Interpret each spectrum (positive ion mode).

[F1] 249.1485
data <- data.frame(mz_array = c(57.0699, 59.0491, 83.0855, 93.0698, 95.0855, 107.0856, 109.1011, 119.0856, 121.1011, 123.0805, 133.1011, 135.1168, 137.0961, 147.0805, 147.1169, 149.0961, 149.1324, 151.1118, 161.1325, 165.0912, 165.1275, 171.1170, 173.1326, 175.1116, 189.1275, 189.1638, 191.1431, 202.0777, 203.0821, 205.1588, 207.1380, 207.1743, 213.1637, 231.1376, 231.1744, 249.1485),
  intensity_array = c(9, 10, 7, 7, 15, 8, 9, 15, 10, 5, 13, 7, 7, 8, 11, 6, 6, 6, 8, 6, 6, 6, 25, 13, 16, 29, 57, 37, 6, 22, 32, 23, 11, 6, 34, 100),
  assignment = c("C4H9+", "C3H7O+", "C6H11+", "C7H9+", "C7H11+", "C8H11+", "C8H13+", "C9H11+", NA, NA, "C10H13+", "C10H15+", "C9H13O+", "C10H11O+", "C11H15+", "C10H13O+", "C11H17+", "C10H15O+ (C5H6O2 lost)", "C12H17+ (C3H4O3 lost)", "C10H13O2+ (C5H8O lost)", "C11H17O+ (C4H4O2 lost)", "C13H15+ (C2H6O3 lost)", "C13H17+ (C2H4O3 lost)", "C12H15O+ (C3H6O2 lost)", "C13H17O+ (C2H4O2 lost)", NA, "C13H19O+ (C2H2O2 lost)", NA, NA, "C14H21O+ (CO2 lost)", "C13H19O2+ (C2H2O lost)", NA, NA, "C15H19O2+ (H2O lost)", NA, "precursor"))
What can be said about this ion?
Composition C15H21O3+; not identified further. RT 8.9 min.

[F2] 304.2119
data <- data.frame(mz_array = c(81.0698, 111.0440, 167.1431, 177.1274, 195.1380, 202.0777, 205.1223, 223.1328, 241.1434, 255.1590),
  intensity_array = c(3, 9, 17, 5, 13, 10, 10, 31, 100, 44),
  assignment = c(NA, "C6H7O2+", "C11H19O+", "C12H17O+", "C12H19O2+", NA, "C13H17O2+ (C2H13NO3 lost)", "C13H19O3+ (C2H11NO2 lost)", "C13H21O4+ (C2H9NO lost)", "C14H23O4+ (CH7NO lost)"))
Which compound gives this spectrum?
Composition C15H30NO5+; not identified further. RT 9.0 min.

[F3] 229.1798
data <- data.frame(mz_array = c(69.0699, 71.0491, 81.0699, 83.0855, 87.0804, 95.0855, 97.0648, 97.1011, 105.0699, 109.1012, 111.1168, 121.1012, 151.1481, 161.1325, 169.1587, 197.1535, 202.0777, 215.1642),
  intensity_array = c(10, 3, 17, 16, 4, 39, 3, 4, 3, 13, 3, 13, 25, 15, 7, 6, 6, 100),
  assignment = c("C5H9+", NA, "C6H9+", "C6H11+", NA, "C7H11+", NA, NA, NA, "C8H13+", NA, NA, "C11H19+ (C2H6O3 lost)", "C12H17+ (CH8O3 lost)", "C11H21O+ (C2H4O2 lost)", "C12H21O2+ (CH4O lost)", NA, "C12H23O3+ (CH2 lost)"))
What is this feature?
Ion C13H25O3+, likely [M+H]+ of C13H24O3; structure open. RT 9.2 min.

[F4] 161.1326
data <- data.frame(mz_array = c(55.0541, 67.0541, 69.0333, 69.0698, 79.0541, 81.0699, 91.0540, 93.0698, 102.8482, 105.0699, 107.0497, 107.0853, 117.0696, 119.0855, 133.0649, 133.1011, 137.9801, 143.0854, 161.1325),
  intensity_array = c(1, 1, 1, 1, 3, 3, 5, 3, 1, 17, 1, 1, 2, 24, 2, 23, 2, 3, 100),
  assignment = c("C4H7+", "C5H7+ (C7H10 lost)", NA, "C5H9+ (C7H8 lost)", "C6H7+ (C6H10 lost)", "C6H9+ (C6H8 lost)", "C7H7+ (C5H10 lost)", "C7H9+ (C5H8 lost)", NA, "C8H9+ (C4H8 lost)", NA, "C8H11+ (C4H6 lost)", "C9H9+ (C3H8 lost)", "C9H11+ (C3H6 lost)", NA, "C10H13+ (C2H4 lost)", NA, NA, "precursor"))
Best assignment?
Composition C12H17+; not identified further. RT 8.9 min.

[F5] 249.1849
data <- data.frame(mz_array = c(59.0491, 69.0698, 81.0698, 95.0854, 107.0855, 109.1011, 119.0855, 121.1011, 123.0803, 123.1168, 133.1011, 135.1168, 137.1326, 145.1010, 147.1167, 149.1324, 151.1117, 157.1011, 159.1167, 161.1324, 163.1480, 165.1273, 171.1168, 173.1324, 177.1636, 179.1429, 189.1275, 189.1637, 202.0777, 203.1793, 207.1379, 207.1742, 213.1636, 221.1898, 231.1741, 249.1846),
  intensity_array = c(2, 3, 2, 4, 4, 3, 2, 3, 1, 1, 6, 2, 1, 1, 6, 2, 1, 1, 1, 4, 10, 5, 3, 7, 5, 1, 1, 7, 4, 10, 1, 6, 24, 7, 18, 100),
  assignment = c("C3H7O+", "C5H9+", "C6H9+", "C7H11+", "C8H11+", "C8H13+", "C9H11+", NA, NA, "C9H15+", "C10H13+", "C10H15+", "C10H17+", "C11H13+", "C11H15+", "C11H17+", "C10H15O+ (C6H10O lost)", NA, "C12H15+ (C4H10O2 lost)", "C12H17+ (C4H8O2 lost)", "C12H19+ (C4H6O2 lost)", "C11H17O+ (C5H8O lost)", "C13H15+ (C3H10O2 lost)", "C13H17+ (C3H8O2 lost)", "C13H21+ (C3H4O2 lost)", "C12H19O+ (C4H6O lost)", "C13H17O+ (C3H8O lost)", "C14H21+ (C2H4O2 lost)", NA, "C15H23+ (CH2O2 lost)", "C13H19O2+ (C3H6 lost)", "C14H23O+ (C2H2O lost)", "C16H21+ (2 H2O lost)", "C15H25O+ (CO lost)", "C16H23O+ (H2O lost)", "precursor"))
Annotation?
Composition C16H25O2+; not identified further. RT 9.2 min.

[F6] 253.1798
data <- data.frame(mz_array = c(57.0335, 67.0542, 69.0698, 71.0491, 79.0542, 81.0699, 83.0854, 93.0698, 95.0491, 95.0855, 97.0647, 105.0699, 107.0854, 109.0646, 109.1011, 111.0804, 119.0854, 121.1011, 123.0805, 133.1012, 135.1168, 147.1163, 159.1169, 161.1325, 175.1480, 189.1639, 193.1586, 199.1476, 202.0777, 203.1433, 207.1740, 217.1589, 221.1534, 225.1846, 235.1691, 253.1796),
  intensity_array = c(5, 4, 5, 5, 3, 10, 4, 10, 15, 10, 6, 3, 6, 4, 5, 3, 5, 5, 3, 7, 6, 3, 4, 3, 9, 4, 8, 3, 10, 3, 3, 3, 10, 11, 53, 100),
  assignment = c("C3H5O+", "C5H7+", "C5H9+", "C4H7O+", "C6H7+", "C6H9+", "C6H11+", "C7H9+", "C6H7O+", "C7H11+", "C6H9O+", "C8H9+", "C8H11+", "C7H9O+", "C8H13+", "C7H11O+", "C9H11+", NA, NA, "C10H13+", "C10H15+", "C11H15+", "C12H15+ (C3H10O3 lost)", "C12H17+ (C3H8O3 lost)", "C13H19+ (C2H6O3 lost)", "C14H21+ (CH2O2 + H2O lost)", "C13H21O+ (C2H4O2 lost)", "C15H19+ (3 H2O lost)", NA, "C14H19O+ (CH6O2 lost)", "C14H23O+ (CH2O2 lost)", "C15H21O+ (2 H2O lost)", "C14H21O2+ (CH4O lost)", "C14H25O2+ (CO lost)", "C15H23O2+ (H2O lost)", "precursor"))
Best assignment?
Composition C15H25O3+; not identified further. RT 9.2 min.

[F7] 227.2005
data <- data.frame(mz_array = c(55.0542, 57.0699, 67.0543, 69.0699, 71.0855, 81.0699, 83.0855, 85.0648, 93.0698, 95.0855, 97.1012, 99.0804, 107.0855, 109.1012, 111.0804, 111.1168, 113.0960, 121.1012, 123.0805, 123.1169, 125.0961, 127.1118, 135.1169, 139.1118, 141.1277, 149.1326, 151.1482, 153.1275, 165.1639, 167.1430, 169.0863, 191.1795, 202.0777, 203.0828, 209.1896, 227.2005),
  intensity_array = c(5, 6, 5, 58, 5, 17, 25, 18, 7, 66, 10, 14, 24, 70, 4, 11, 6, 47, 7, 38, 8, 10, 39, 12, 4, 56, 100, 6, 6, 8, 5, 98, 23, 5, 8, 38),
  assignment = c("C4H7+", "C4H9+", "C5H7+", "C5H9+", "C5H11+", "C6H9+", "C6H11+", "C5H9O+", "C7H9+", "C7H11+", "C7H13+", "C6H11O+", "C8H11+", "C8H13+", "C7H11O+", "C8H15+", "C7H13O+", NA, NA, "C9H15+", "C8H13O+", "C8H15O+", NA, "C9H15O+ (C5H12O lost)", "C9H17O+ (C5H10O lost)", "C11H17+ (C3H10O2 lost)", "C11H19+ (C3H8O2 lost)", "C10H17O+ (C4H10O lost)", "C12H21+ (C2H6O2 lost)", "C11H19O+ (C3H8O lost)", NA, "C14H23+ (2 H2O lost)", NA, NA, "C14H25O+ (H2O lost)", "precursor"))
Best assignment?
Ion C14H27O2+, likely [M+H]+ of C14H26O2; structure open. RT 9.0 min.

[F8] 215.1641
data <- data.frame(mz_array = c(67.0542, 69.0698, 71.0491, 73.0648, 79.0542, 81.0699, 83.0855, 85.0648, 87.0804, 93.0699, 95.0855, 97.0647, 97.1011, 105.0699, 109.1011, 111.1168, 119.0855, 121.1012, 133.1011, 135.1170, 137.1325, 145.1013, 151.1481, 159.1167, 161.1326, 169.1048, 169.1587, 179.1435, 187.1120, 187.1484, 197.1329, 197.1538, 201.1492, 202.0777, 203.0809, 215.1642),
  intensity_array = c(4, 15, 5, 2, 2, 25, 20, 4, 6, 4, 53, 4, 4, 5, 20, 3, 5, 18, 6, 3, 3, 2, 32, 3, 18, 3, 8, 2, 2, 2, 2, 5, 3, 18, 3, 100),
  assignment = c("C5H7+", "C5H9+", "C4H7O+", "C4H9O+", "C6H7+", "C6H9+", "C6H11+", "C5H9O+", "C5H11O+", "C7H9+", "C7H11+", "C6H9O+", "C7H13+", "C8H9+", "C8H13+", "C8H15+", "C9H11+ (C3H12O3 lost)", NA, "C10H13+ (C2H10O3 lost)", "C10H15+ (C2H8O3 lost)", "C10H17+ (C2H6O3 lost)", NA, "C11H19+ (CH2O2 + H2O lost)", NA, "C12H17+ (3 H2O lost)", NA, "C11H21O+ (CH2O2 lost)", NA, NA, NA, NA, NA, NA, NA, NA, "precursor"))
Which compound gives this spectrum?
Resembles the [M+H-H2O]+ spectrum of Dodecanedioic acid (O=C(O)CCCCCCCCCCC(=O)O, m/z 213.1485); the precursor differs by +H2. Ion formula C12H23O3+. The link is tentative. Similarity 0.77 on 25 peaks. Possibly an in-source product of F3. RT 9.2 min.

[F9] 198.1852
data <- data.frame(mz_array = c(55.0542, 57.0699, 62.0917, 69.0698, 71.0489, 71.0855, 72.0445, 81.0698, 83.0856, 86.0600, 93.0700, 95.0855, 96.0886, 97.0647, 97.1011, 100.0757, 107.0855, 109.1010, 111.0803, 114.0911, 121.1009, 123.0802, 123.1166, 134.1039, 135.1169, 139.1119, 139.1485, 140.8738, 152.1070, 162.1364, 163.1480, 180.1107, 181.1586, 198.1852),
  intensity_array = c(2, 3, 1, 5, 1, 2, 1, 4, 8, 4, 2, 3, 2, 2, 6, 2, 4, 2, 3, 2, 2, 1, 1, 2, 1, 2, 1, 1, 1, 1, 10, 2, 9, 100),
  assignment = c("C4H7+", "C4H9+", NA, "C5H9+", "C4H7O+", "C5H11+", "C3H6NO+", "C6H9+", "C6H11+", "C4H8NO+", "C7H9+", "C7H11+", NA, "C6H9O+", "C7H13+", "C5H10NO+ (C7H14 lost)", "C8H11+ (C4H13NO lost)", "C8H13+ (C4H11NO lost)", "C7H11O+ (C5H13N lost)", "C6H12NO+ (C6H12 lost)", NA, NA, "C9H15+ (C3H9NO lost)", NA, "C10H15+ (C2H9NO lost)", "C9H15O+ (C3H9N lost)", "C10H19+ (C2H5NO lost)", NA, NA, NA, "C12H19+ (H2O + NH3 lost)", NA, "C12H21O+ (NH3 lost)", "precursor"))
What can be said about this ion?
Composition C12H24NO+; not identified further. RT 9.1 min.

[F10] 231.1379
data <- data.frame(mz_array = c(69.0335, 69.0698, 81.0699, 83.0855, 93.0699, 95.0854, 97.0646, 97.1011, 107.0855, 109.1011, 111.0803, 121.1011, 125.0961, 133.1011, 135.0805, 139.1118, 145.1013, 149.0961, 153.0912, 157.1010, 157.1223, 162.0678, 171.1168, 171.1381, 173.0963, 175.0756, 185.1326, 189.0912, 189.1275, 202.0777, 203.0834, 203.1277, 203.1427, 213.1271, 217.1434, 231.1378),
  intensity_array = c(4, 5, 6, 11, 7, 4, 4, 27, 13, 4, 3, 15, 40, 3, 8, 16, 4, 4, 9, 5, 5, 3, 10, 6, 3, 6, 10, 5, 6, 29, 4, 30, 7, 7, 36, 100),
  assignment = c("C4H5O+", "C5H9+", "C6H9+", "C6H11+", "C7H9+", "C7H11+", "C6H9O+", "C7H13+", "C8H11+", "C8H13+", "C7H11O+", NA, "C8H13O+", "C10H13+ (C5H6O2 lost)", "C9H11O+ (C6H8O lost)", "C9H15O+ (C6H4O lost)", "C11H13+ (C4H6O2 lost)", "C10H13O+ (C5H6O lost)", "C9H13O2+ (C6H6 lost)", "C12H13+ (C3H6O2 lost)", NA, NA, "C13H15+ (C2H4O2 lost)", NA, "C12H13O+ (C3H6O lost)", "C11H11O2+ (C4H8 lost)", "C14H17+ (CH2O2 lost)", "C12H13O2+ (C3H6 lost)", "C13H17O+ (C2H2O lost)", NA, NA, NA, "C14H19O+ (CO lost)", "C15H17O+ (H2O lost)", NA, "precursor"))
Identity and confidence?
Composition C15H19O2+; not identified further. RT 9.1 min.

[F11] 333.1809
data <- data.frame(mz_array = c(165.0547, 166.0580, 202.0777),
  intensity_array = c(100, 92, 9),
  assignment = c("C9H9O3+ (piece *C(=O)c1c(OC)cccc1OC)", NA, NA))
Identity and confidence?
[M+H]+ of C18H24N2O4: Isoxaben, CCC(C)(CC)c1cc(NC(=O)c2c(OC)cccc2OC)on1. RT 9.1 min.
Chance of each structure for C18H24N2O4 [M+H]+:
Isoxaben, CCC(C)(CC)c1cc(NC(=O)c2c(OC)cccc2OC)on1 0.94
not listed 0.06

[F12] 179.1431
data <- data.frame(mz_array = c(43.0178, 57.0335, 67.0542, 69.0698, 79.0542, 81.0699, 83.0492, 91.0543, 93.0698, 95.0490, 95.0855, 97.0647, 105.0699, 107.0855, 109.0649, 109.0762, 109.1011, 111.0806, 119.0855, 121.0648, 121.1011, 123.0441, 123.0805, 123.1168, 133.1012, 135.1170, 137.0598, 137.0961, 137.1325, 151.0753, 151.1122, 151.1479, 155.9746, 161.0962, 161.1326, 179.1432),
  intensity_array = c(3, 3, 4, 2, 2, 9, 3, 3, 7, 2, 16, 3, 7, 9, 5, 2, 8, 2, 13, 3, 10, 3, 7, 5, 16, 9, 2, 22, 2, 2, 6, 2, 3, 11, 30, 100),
  assignment = c("C2H3O+", "C3H5O+", "C5H7+", "C5H9+", "C6H7+", "C6H9+ (C6H10O lost)", "C5H7O+ (C7H12 lost)", "C7H7+ (C5H12O lost)", "C7H9+ (C5H10O lost)", "C6H7O+ (C6H12 lost)", "C7H11+ (C5H8O lost)", "C6H9O+ (C6H10 lost)", "C8H9+ (C4H10O lost)", "C8H11+ (C4H8O lost)", "C7H9O+ (C5H10 lost)", NA, "C8H13+ (C4H6O lost)", "C7H11O+ (C5H8 lost)", "C9H11+ (C3H8O lost)", "C8H9O+ (C4H10 lost)", NA, NA, NA, "C9H15+ (C3H4O lost)", "C10H13+ (C2H6O lost)", "C10H15+ (C2H4O lost)", NA, "C9H13O+ (C3H6 lost)", "C10H17+ (C2H2O lost)", NA, "C10H15O+ (C2H4 lost)", "C11H19+ (CO lost)", NA, NA, "C12H17+ (H2O lost)", "precursor"))
Best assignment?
Composition C12H19O+; not identified further. RT 8.9 min.

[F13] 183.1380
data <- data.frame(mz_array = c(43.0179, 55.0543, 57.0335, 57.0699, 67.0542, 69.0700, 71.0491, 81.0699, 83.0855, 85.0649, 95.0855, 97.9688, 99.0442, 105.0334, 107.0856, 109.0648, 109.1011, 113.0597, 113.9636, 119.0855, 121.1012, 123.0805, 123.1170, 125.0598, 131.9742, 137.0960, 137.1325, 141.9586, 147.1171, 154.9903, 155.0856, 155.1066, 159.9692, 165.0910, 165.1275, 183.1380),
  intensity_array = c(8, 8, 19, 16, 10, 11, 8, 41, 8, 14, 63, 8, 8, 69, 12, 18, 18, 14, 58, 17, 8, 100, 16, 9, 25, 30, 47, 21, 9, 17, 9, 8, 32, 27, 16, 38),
  assignment = c("C2H3O+", "C4H7+", "C3H5O+", "C4H9+", "C5H7+", "C5H9+", "C4H7O+", "C6H9+", "C6H11+", "C5H9O+ (C6H10O lost)", "C7H11+ (C4H8O2 lost)", NA, "C5H7O2+ (C6H12 lost)", NA, "C8H11+ (C3H8O2 lost)", "C7H9O+ (C4H10O lost)", "C8H13+ (C3H6O2 lost)", "C6H9O2+ (C5H10 lost)", NA, "C9H11+ (C2H8O2 lost)", NA, NA, "C9H15+ (C2H4O2 lost)", "C7H9O2+ (C4H10 lost)", NA, "C9H13O+ (C2H6O lost)", "C10H17+ (CH2O2 lost)", NA, "C11H15+ (2 H2O lost)", NA, NA, "C9H15O2+ (C2H4 lost)", NA, NA, "C11H17O+ (H2O lost)", "precursor"))
What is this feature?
Ion C11H19O2+, likely [M+H]+ of C11H18O2; structure open. RT 9.0 min.

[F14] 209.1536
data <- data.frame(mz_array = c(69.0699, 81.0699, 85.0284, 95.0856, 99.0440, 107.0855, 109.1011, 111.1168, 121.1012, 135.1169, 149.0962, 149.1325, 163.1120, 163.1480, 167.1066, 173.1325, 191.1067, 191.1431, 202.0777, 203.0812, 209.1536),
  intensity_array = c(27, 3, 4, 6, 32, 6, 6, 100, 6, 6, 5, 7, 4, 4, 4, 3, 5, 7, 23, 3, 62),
  assignment = c("C5H9+", NA, NA, "C7H11+", "C5H7O2+", "C8H11+", "C8H13+", "C8H15+ (C5H6O2 lost)", NA, "C10H15+ (C3H6O2 lost)", "C10H13O+ (C3H8O lost)", "C11H17+ (C2H4O2 lost)", NA, NA, NA, NA, NA, "C13H19O+ (H2O lost)", NA, NA, "precursor"))
Best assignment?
Composition C13H21O2+; not identified further. RT 9.2 min.

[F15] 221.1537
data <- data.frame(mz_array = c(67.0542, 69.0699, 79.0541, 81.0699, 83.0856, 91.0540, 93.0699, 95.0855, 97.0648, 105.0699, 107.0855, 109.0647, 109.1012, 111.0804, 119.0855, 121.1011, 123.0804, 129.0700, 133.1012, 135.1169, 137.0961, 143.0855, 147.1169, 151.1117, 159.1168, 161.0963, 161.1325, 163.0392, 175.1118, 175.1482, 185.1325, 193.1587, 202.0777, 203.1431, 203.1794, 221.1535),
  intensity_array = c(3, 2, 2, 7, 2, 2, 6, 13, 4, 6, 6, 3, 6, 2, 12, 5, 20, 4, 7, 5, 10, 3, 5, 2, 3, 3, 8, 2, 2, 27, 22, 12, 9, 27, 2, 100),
  assignment = c("C5H7+", "C5H9+", "C6H7+", "C6H9+", "C6H11+", "C7H7+", "C7H9+", "C7H11+", "C6H9O+", "C8H9+", "C8H11+", "C7H9O+", "C8H13+", "C7H11O+", "C9H11+", NA, NA, NA, "C10H13+ (C4H8O2 lost)", "C10H15+ (C4H6O2 lost)", "C9H13O+ (C5H8O lost)", "C11H11+ (C3H10O2 lost)", "C11H15+ (C3H6O2 lost)", "C10H15O+ (C4H6O lost)", "C12H15+ (C2H6O2 lost)", "C11H13O+ (C3H8O lost)", "C12H17+ (C2H4O2 lost)", NA, "C12H15O+ (C2H6O lost)", "C13H19+ (CH2O2 lost)", "C14H17+ (2 H2O lost)", "C13H21O+ (CO lost)", NA, "C14H19O+ (H2O lost)", NA, "precursor"))
What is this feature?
Composition C14H21O2+; not identified further. RT 9.1 min.

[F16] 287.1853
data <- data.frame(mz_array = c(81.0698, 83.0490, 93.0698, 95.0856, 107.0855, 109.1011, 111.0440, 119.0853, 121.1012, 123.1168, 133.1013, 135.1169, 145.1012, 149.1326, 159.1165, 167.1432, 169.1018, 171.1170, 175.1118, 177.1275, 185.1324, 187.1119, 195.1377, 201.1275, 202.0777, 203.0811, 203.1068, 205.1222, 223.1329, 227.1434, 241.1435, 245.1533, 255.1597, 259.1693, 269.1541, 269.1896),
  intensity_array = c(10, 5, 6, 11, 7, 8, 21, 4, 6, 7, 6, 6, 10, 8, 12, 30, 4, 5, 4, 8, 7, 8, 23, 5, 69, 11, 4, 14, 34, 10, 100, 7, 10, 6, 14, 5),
  assignment = c("C6H9+", "C5H7O+", "C7H9+", "C7H11+", "C8H11+", "C8H13+", "C6H7O2+", "C9H11+", NA, "C9H15+", "C10H13+", "C10H15+", "C11H13+", "C11H17+", "C12H15+", "C11H19O+", "C13H13+", "C13H15+", "C12H15O+", "C12H17O+", "C14H17+", "C13H15O+", "C12H19O2+ (C3H8O3 lost)", "C14H17O+ (CH10O4 lost)", NA, NA, "C13H15O2+ (C2H12O3 lost)", "C13H17O2+ (C2H10O3 lost)", "C13H19O3+ (C2H8O2 lost)", NA, "C13H21O4+ (C2H6O lost)", NA, "C14H23O4+ (CH4O lost)", NA, NA, NA))
What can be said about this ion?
Ion C15H27O5+, likely [M+H]+ of C15H26O5; structure open. RT 9.0 min.

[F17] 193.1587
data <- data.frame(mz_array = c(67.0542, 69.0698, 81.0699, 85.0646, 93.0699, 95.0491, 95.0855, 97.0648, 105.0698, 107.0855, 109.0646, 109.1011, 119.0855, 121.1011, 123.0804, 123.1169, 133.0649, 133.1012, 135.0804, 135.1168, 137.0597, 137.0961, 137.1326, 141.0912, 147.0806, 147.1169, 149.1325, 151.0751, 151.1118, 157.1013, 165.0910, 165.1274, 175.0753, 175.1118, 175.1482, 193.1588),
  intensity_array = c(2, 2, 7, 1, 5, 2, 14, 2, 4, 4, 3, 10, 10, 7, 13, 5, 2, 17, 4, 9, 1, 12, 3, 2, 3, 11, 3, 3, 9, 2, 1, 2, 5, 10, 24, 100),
  assignment = c("C5H7+", "C5H9+", "C6H9+", "C5H9O+", "C7H9+", "C6H7O+ (C7H14 lost)", "C7H11+ (C6H10O lost)", "C6H9O+ (C7H12 lost)", "C8H9+ (C5H12O lost)", "C8H11+ (C5H10O lost)", "C7H9O+ (C6H12 lost)", "C8H13+ (C5H8O lost)", "C9H11+ (C4H10O lost)", NA, NA, "C9H15+ (C4H6O lost)", NA, "C10H13+ (C3H8O lost)", "C9H11O+ (C4H10 lost)", "C10H15+ (C3H6O lost)", NA, "C9H13O+ (C4H8 lost)", "C10H17+ (C3H4O lost)", NA, NA, "C11H15+ (C2H6O lost)", "C11H17+ (C2H4O lost)", NA, "C10H15O+ (C3H6 lost)", NA, NA, "C11H17O+ (C2H4 lost)", NA, NA, "C13H19+ (H2O lost)", "precursor"))
What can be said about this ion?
Composition C13H21O+; not identified further. RT 9.1 min.

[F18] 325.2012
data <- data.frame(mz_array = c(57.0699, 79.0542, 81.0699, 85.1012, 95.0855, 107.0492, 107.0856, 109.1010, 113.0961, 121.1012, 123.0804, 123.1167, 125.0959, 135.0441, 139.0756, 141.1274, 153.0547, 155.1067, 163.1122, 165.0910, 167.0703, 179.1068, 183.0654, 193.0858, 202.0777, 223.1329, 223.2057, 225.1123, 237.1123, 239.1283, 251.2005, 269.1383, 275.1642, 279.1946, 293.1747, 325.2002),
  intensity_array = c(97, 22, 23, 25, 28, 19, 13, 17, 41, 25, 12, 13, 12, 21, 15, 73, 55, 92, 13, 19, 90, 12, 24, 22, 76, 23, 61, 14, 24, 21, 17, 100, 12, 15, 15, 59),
  assignment = c("C4H9+", "C6H7+", "C6H9+", "C6H13+", "C7H11+", "C7H7O+", "C8H11+", "C8H13+", "C7H13O+", NA, NA, "C9H15+", "C8H13O+", "C8H7O2+", "C8H11O2+", "C9H17O+", "C8H9O3+", "C9H15O2+", "C11H15O+", "C10H13O2+", "C9H11O3+", "C11H15O2+", "C9H11O4+", "C11H13O3+", NA, "C13H19O3+", "C15H27O+", "C12H17O4+", "C13H17O4+ (C5H12O lost)", "C13H19O4+ (C5H10O lost)", "C16H27O2+ (C2H2O3 lost)", "C14H21O5+ (C4H8 lost)", "C17H23O3+ (CH6O2 lost)", "C17H27O3+ (CH2O2 lost)", "C17H25O4+ (CH4O lost)", "precursor"))
Annotation?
Composition C18H29O5+; not identified further. RT 9.2 min.

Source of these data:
Listed for the study as a whole: Synechococcus, environmental samples
Acquired on: Orbitrap Exploris 480
Preparation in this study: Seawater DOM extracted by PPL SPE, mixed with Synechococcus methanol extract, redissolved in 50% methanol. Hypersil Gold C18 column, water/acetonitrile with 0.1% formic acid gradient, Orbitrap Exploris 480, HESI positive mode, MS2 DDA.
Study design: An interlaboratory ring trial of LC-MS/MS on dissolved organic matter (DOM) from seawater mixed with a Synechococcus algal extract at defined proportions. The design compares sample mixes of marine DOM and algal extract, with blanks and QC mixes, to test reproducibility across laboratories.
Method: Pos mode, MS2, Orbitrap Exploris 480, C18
Material: DOM extract with high algal extract (45 ug)
Project: DOM Interlab Ring Trial LCMS - Lab 26
